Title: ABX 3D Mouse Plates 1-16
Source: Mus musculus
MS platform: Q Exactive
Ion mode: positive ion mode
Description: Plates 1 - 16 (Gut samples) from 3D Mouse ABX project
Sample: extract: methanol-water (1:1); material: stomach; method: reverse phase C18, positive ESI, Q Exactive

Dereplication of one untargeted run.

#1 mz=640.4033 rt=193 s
332.085 12 C10H14N5O8+
331.079 15 C13H11N6O5+
300.193 6
211.144 39 C11H19N2O2+
203.138 5
183.149 78 C10H19N2O+
141.102 5 C7H13N2O+
132.102 7 C6H14NO2+
129.102 18 C6H13N2O+
115.087 4 C5H11N2O+
102.055 5 C4H8NO2+
101.071 14 C4H9N2O+
87.100 4
86.096 71 C5H12N+
84.081 7 C5H10N+
84.044 14 C4H6NO+
72.081 25 C4H10N+
70.065 100 C4H8N+
Assignment: C30H54N7O8+; most likely C30H53N7O8 as [M+H]+. No structure assigned.

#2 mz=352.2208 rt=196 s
352.221 100 C16H31N3NaO4+ precursor
210.123 1 C10H16N3O2+
191.862 1
190.050 3
163.058 1
162.055 22 C9H8NO2+
159.092 2 C10H11N2+
120.081 2 C8H10N+
86.096 5 C5H12N+
72.081 2 C4H10N+
70.065 2 C4H8N+
Assignment: C16H31N3NaO4+; most likely C16H31N3O4 as [M+Na]+. No structure assigned. Class: Polypeptides. This ion alone may not settle the call.

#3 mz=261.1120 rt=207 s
261.111 62 C15H17O4+ precursor
243.102 69 C15H15O3+ (loss of H2O)
240.078 11
225.091 21 C15H13O2+ (loss of 2 H2O)
215.107 11 C14H15O2+ (loss of CH2O2)
205.050 25 C11H9O4+ (loss of C4H8)
199.111 32 C14H15O+ (loss of CH2O3)
181.101 23 C14H13+ (loss of CH4O4)
177.055 18 C10H9O3+ (loss of C5H8O)
175.039 45 C10H7O3+ (loss of C5H10O)
173.060 13 C11H9O2+ (loss of C4H8O2)
166.078 32 C13H10+•
159.045 9 C10H7O2+
133.065 16 C9H9O+
131.049 18 C9H7O+
113.060 100 C6H9O2+
95.049 15 C6H7O+
85.065 17 C5H9O+
Assignment: The ion is C15H17O4+.

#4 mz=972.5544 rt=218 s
490.269 14
353.182 7
257.125 15
246.146 8
245.129 22 C14H17N2O2+
240.099 26
239.115 19 C10H15N4O3+
226.119 17 C10H16N3O3+
217.134 20 C13H17N2O+
147.077 17 C5H11N2O3+
129.065 21 C5H9N2O2+
120.081 13 C8H10N+
115.087 21 C5H11N2O+
101.071 29 C4H9N2O+
86.097 62 C5H12N+
84.045 41 C4H6NO+
72.081 12 C4H10N+
70.065 100 C4H8N+
Assignment: The ion is C46H74N11O12+.

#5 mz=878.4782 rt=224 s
487.228 5
359.173 4
245.128 13 C14H17N2O2+
243.109 10
233.164 5 C14H21N2O+
226.118 4 C10H16N3O3+
226.082 5 C9H12N3O4+
217.134 30 C13H17N2O+
146.060 6 C9H8NO+
132.077 6 C4H10N3O2+
120.081 30 C8H10N+
115.087 4 C5H11N2O+
101.071 9 C4H9N2O+
87.056 5 C3H7N2O+
86.097 22 C5H12N+
84.045 17 C4H6NO+
72.081 9 C4H10N+
70.065 100 C4H8N+
Assignment: C44H64N9O10+; most likely C44H63N9O10 as [M+H]+. No structure assigned.

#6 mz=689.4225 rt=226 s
555.644 4
350.171 48 C17H24N3O5+
332.159 6
253.119 4
245.129 31 C14H17N2O2+
227.176 26 C12H23N2O2+
217.134 42 C13H17N2O+
199.181 20 C11H23N2O+
136.076 6 C8H10NO+
129.102 14 C6H13N2O+
120.081 21 C8H10N+
110.071 5 C5H8N3+
101.071 4
86.097 84 C5H12N+
84.081 7 C5H10N+
84.045 7 C4H6NO+
72.081 19 C4H10N+
70.065 100 C4H8N+
Assignment: C35H57N6O8+; most likely C35H56N6O8 as [M+H]+. No structure assigned.

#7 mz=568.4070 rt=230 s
342.238 4 C17H32N3O4+
230.158 5
229.155 100 C11H21N2O3+
227.176 18 C12H23N2O2+
199.180 31 C11H23N2O+
184.073 4
183.150 4
120.081 5 C8H10N+
86.097 58 C5H12N+
84.081 6 C5H10N+
84.045 4
72.081 4
70.065 81 C4H8N+
Assignment: C29H54N5O6+; most likely C29H53N5O6 as [M+H]+. No structure assigned.

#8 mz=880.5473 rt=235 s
526.326 8
316.188 4
298.175 12
242.150 15 C11H20N3O3+
229.154 23 C11H21N2O3+
226.119 19 C10H16N3O3+
211.144 19 C11H19N2O2+
197.129 7 C10H17N2O2+
185.092 4
183.149 22 C10H19N2O+
157.097 4
120.081 7 C8H10N+
115.087 11 C5H11N2O+
101.071 13 C4H9N2O+
86.097 73 C5H12N+
84.045 20 C4H6NO+
72.081 4
70.065 100 C4H8N+
Assignment: C42H74N9O11+; most likely C42H73N9O11 as [M+H]+. No structure assigned. Class: Polypeptides.

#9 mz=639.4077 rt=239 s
611.169 5
411.259 7 C20H35N4O5+
298.176 16 C14H24N3O4+
280.167 7 C14H22N3O3+
229.155 42 C11H21N2O3+
211.143 27 C11H19N2O2+
183.149 38 C10H19N2O+
164.930 4
157.097 4 C7H13N2O2+
129.101 4
110.071 8 C5H8N3+
105.016 3
86.096 64 C5H12N+
84.081 6 C5H10N+
84.045 8 C4H6NO+
72.081 16 C4H10N+
70.065 100 C4H8N+
59.984 4
Assignment: C31H55N6O8+; most likely C31H54N6O8 as [M+H]+. No structure assigned. Class: Polypeptides.

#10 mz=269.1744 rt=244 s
269.175 62 C15H25O4+ precursor
195.138 17 C12H19O2+ (loss of C3H6O2)
159.117 32 C12H15+
149.133 67 C11H17+
135.117 21 C10H15+
133.102 20 C10H13+
121.101 38 C9H13+
107.086 47 C8H11+
97.065 24 C6H9O+
95.086 32 C7H11+
93.070 81 C7H9+
91.054 22 C7H7+
83.086 22 C6H11+
81.070 100 C6H9+
79.054 37 C6H7+
69.070 26 C5H9+
67.055 75 C5H7+
57.034 30 C3H5O+
Assignment: The ion is C15H25O4+.

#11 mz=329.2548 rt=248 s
329.254 100 C16H33N4O3+ precursor
312.228 22 C16H30N3O3+ (loss of NH3)
286.176 5
270.206 7 C15H28NO3+ (loss of CH5N3)
244.045 7
175.119 29 C6H15N4O2+
158.093 40 C6H12N3O2+
154.005 5
116.070 18 C5H10NO2+
115.087 7 C5H11N2O+
112.087 9 C5H10N3+
111.850 4
71.086 4 C5H11+
70.065 24 C4H8N+
63.902 4
60.056 4
Assignment: C16H33N4O3+; most likely C16H32N4O3 as [M+H]+. No structure assigned. Class: Carboxylic acids and derivatives.

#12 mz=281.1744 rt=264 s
281.175 39 C16H25O4+ precursor
171.117 40 C13H15+
161.132 20 C12H17+
147.117 57 C11H15+
129.070 26 C10H9+
119.086 41 C9H11+
107.086 28 C8H11+
105.070 41 C8H9+
95.086 38 C7H11+
95.049 28 C6H7O+
93.070 76 C7H9+
91.054 59 C7H7+
83.049 28 C5H7O+
81.070 61 C6H9+
79.054 100 C6H7+
67.055 68 C5H7+
57.034 20 C3H5O+
55.055 22 C4H7+
Assignment: The ion is C16H25O4+.

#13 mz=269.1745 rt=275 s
269.174 56 C15H25O4+ precursor
195.138 19 C12H19O2+ (loss of C3H6O2)
159.117 38 C12H15+
149.133 76 C11H17+
133.101 15 C10H13+
121.101 31 C9H13+
111.080 15 C7H11O+
107.085 42 C8H11+
97.065 21 C6H9O+
95.086 27 C7H11+
93.070 81 C7H9+
91.054 20 C7H7+
83.086 21 C6H11+
81.070 100 C6H9+
79.055 25 C6H7+
69.070 25 C5H9+
67.055 73 C5H7+
57.034 27 C3H5O+
Assignment: The ion is C15H25O4+.

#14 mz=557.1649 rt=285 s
177.055 100 C10H9O3+
169.050 19 C8H9O4+
145.029 27 C9H5O2+
104.107 13
Assignment: The ion is C28H29O12+.

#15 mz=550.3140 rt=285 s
402.483 11
184.073 100 C5H15NO4P+
125.000 6 C2H6O4P+
120.082 6 C8H10N+
104.107 64 C5H14NO+
86.097 30 C5H12N+
75.032 6
72.081 7 C4H10N+
54.021 5
Assignment: The ion is C26H49NO9P+.

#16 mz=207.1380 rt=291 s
207.138 38 C13H19O2+ precursor
189.127 19 C13H17O+ (loss of H2O)
171.117 28 C13H15+ (loss of 2 H2O)
147.117 100 C11H15+ (loss of C2H4O2)
145.102 15 C11H13+ (loss of C2H6O2)
143.997 19
133.975 26
119.086 15 C9H11+ (loss of C4H8O2)
119.049 18 C8H7O+ (loss of C5H12O)
115.964 65
105.070 25 C8H9+
102.970 15
93.070 100 C7H9+
91.054 40 C7H7+
84.960 46
81.070 19 C6H9+
79.054 36 C6H7+
67.055 16 C5H7+
Assignment: The ion is C13H19O2+.

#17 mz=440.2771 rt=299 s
440.278 9 C20H43NO7P+ precursor
422.268 4
281.083 24
257.211 3
245.048 7
184.074 100 C5H15NO4P+
104.107 90 C5H14NO+
86.097 20 C5H12N+
60.081 4
Assignment: lysophosphatidylcholine; LPC 12:0; C20H42NO7P; [M+H]+. Branching and the place of the chain on the backbone are not determined.

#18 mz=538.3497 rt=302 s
538.350 8 C26H53NO8P+ precursor
184.074 100 C5H15NO4P+
125.000 9 C2H6O4P+
104.107 79 C5H14NO+
86.097 19 C5H12N+
Assignment: [M+H]+ of LPC 18:1;O, C26H52NO8P.

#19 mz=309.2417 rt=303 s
309.244 28 C19H33O3+ precursor
277.216 100 C18H29O2+ (loss of CH4O)
165.127 33 C11H17O+
151.112 26 C10H15O+
147.117 31 C11H15+
135.117 36 C10H15+
133.101 26 C10H13+
121.101 38 C9H13+
113.096 37 C7H13O+
109.065 33 C7H9O+
107.086 34 C8H11+
99.081 31 C6H11O+
95.086 53 C7H11+
93.070 42 C7H9+
81.070 56 C6H9+
79.055 28 C6H7+
71.086 26 C5H11+
67.055 38 C5H7+
Assignment: Level 3: related to FA 18:3;O, with +CH2 (+14.0157 Da). 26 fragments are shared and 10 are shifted. Ion C19H33O3+, neutral C19H32O3. Suggests one more CH2 (methylated form or homolog). The link is tentative.

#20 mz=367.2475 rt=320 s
367.247 98 C21H35O5+ precursor
349.147 29
293.211 100 C18H29O3+ (loss of C3H6O2)
275.200 37 C18H27O2+ (loss of C3H8O3)
151.112 20 C10H15O+
139.112 28 C9H15O+
125.096 31 C8H13O+
109.101 27 C8H13+
107.086 19 C8H11+
99.081 53 C6H11O+
97.101 46 C7H13+
95.086 20 C7H11+
93.070 21 C7H9+
81.070 30 C6H9+
79.055 29 C6H7+
71.086 75 C5H11+
67.055 43 C5H7+
55.055 29 C4H7+
Assignment: The ion is C21H35O5+.

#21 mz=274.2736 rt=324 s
274.274 100 C16H36NO2+ precursor
256.263 10 C16H34NO+ (loss of H2O)
173.133 2
147.117 5
145.101 2
133.101 6
119.086 5
107.085 2 C8H11+
106.086 5
105.070 5
102.091 2
95.086 2 C7H11+
91.054 2
88.076 9
70.065 3
69.070 2 C5H9+
67.055 2 C5H7+
60.045 6
Assignment: The ion is C16H36NO2+.

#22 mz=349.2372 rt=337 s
349.237 21 C21H33O4+ precursor
219.175 100 C15H23O+
147.117 15 C11H15+
145.102 13 C11H13+
135.117 11 C10H15+
133.101 18 C10H13+
131.086 15 C10H11+
121.102 17 C9H13+
119.086 23 C9H11+
107.086 18 C8H11+
105.070 20 C8H9+
95.086 18 C7H11+
93.070 24 C7H9+
91.054 20 C7H7+
81.070 20 C6H9+
79.055 15 C6H7+
67.055 15 C5H7+
57.034 31 C3H5O+
Assignment: The ion is C21H33O4+.

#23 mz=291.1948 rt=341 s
291.196 100 C18H27O3+ precursor
278.702 5
273.185 17 C18H25O2+ (loss of H2O)
269.106 6
184.074 6
175.148 7 C13H19+
135.117 6 C10H15+
121.101 5 C9H13+
119.085 6 C9H11+
109.065 5 C7H9O+
99.081 5 C6H11O+
93.070 10 C7H9+
85.065 17 C5H9O+
81.070 6 C6H9+
79.055 6 C6H7+
67.055 7 C5H7+
61.060 4
55.055 5 C4H7+
Assignment: Formula only (level 4): ion C18H27O3+; adduct uncertain.

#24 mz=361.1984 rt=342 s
361.199 100 C19H30NaO5+ precursor
276.164 2
275.162 42 C15H24NaO3+ (loss of C4H6O2)
237.110 30 C11H18NaO4+
Assignment: C19H30NaO5+; most likely C19H30O5 as [M+Na]+. No structure assigned.

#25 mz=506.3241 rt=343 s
506.321 8 C25H49NO7P+ precursor
184.074 100 C5H15NO4P+
125.000 4 C2H6O4P+
104.107 82 C5H14NO+
86.097 17 C5H12N+
60.081 6 C3H10N+
Assignment: LPC 17:2, C25H48NO7P, [M+H]+; lysophosphatidylcholine by its class-specific fragments.

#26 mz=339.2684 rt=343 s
339.269 100 C24H35O+ precursor
321.258 81 C24H33+ (loss of H2O)
289.181 15
281.228 8 C21H29+ (loss of C3H6O)
265.196 5 C20H25+ (loss of C4H10O)
241.195 9 C18H25+ (loss of C6H10O)
227.180 11 C17H23+
225.164 8 C17H21+
159.117 15 C12H15+
149.133 10 C11H17+
145.101 5 C11H13+
135.117 10 C10H15+
133.102 8 C10H13+
119.086 5 C9H11+
109.065 24 C7H9O+
95.086 11 C7H11+
93.070 9 C7H9+
81.070 34 C6H9+
Assignment: Best ion formula, uncertain: C24H35O+.

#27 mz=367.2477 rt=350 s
367.247 71 C21H35O5+ precursor
293.211 80 C18H29O3+ (loss of C3H6O2)
275.199 35
151.112 46 C10H15O+
133.101 100 C10H13+
125.096 51 C8H13O+
109.101 47 C8H13+
107.086 46 C8H11+
105.070 35 C8H9+
95.086 51 C7H11+
93.070 45 C7H9+
91.054 46 C7H7+
81.070 67 C6H9+
79.054 35 C6H7+
71.086 38
67.055 59 C5H7+
55.055 41 C4H7+
55.018 33
Assignment: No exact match. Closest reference: FA 18:2;O3 ([M+H-H2O]+ 311.2217), shifted by +56.0262 (+C3H4O). 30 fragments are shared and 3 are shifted. Ion formula C21H35O5+. Treat the relationship as a lead only.

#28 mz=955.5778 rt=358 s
478.293 24 C23H45NO7P+
460.283 23
338.279 10
337.274 100 C21H37O3+
306.280 9 C20H36NO+
263.238 5 C18H31O+
155.011 5 C3H8O5P+
109.101 5 C8H13+
104.107 6 C5H14NO+
95.086 6 C7H11+
86.097 4 C5H12N+
81.070 6 C6H9+
62.061 34 C2H8NO+
Assignment: The ion is C46H89N2O14P2+. Class: Glycerophospholipids.

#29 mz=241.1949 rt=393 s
241.195 100 C18H25+ precursor
208.883 6
199.149 10 C15H19+ (loss of C3H6)
185.133 24 C14H17+ (loss of C4H8)
173.133 29 C13H17+ (loss of C5H8)
171.116 29 C13H15+ (loss of C5H10)
159.118 9
157.101 10 C12H13+ (loss of C6H12)
143.086 8 C11H11+ (loss of C7H14)
131.086 11 C10H11+
129.070 8 C10H9+
125.827 6
117.070 7 C9H9+
98.094 5
85.101 6 C6H13+
57.070 27 C4H9+
Assignment: The ion is C18H25+.
